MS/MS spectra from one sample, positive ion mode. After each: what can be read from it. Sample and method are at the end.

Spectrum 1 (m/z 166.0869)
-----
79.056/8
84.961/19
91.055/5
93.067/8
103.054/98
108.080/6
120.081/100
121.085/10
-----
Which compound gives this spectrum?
C9H11NO2, seen as [M+H]+. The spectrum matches Phenylalanine, NC(Cc1ccccc1)C(=O)O (MSI level 2). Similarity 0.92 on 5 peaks. Elutes at 31 s.
Fragment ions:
  79.056 C6H7+ (*c1ccccc1)
  91.055 C7H7+ benzyl/tropylium
  103.054 C8H7+ loss of CH5NO2
  120.081 C8H10N+ phenylalanine immonium

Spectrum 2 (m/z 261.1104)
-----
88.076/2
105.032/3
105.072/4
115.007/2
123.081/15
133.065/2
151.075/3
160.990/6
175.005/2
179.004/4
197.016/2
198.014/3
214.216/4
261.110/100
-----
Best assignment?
Likely formula C13H18O4 ([M+Na]+, ion C13H18NaO4+). This ion alone may not settle the call. Elutes at 273 s.
Fragment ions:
  105.032 C5H6NaO+
  105.072 C8H9+
  123.081 C8H11O+
  133.065 C9H9O+
  151.075 C9H11O2+
  261.110 precursor

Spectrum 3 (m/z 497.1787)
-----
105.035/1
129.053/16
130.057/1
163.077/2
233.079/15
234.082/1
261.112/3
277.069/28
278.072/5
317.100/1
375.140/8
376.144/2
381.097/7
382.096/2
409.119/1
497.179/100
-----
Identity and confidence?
Likely formula C25H30O9 ([M+Na]+, ion C25H30NaO9+). Elutes at 337 s.
Fragment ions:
  105.035 C7H5O+
  129.053 C4H10NaO3+
  163.077 C10H11O2+
  381.097 C19H18NaO7+
  497.179 precursor

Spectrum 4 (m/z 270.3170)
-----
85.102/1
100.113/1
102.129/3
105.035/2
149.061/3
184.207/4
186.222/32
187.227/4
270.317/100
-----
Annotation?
The ion is C18H40N+. Elutes at 363 s.
Fragment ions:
  102.129 C6H16N+
  184.207 C12H26N+ loss of C6H14
  186.222 C12H28N+ loss of C6H12
  270.317 precursor

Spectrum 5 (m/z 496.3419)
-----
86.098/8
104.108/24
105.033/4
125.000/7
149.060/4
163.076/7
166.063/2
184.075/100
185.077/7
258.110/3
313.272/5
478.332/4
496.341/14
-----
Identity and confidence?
[M+H]+ of LPC 16:0, C24H50NO7P (rule-based lipid annotation). Elutes at 382 s.
Fragment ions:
  86.098 C5H12N+
  104.108 C5H14NO+
  105.033 C7H5O+
  125.000 C2H6O4P+
  163.076 C10H11O2+
  313.272 C19H37O3+
  496.341 precursor

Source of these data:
Organism or sample type: Homo sapiens
Instrument: maXis
This injection: treatment: after probiotic supplement; method: C18 RP-UHPLC, positive, Bruker maXis Impact; clinical group: pregnant; material: rectal swab
Study: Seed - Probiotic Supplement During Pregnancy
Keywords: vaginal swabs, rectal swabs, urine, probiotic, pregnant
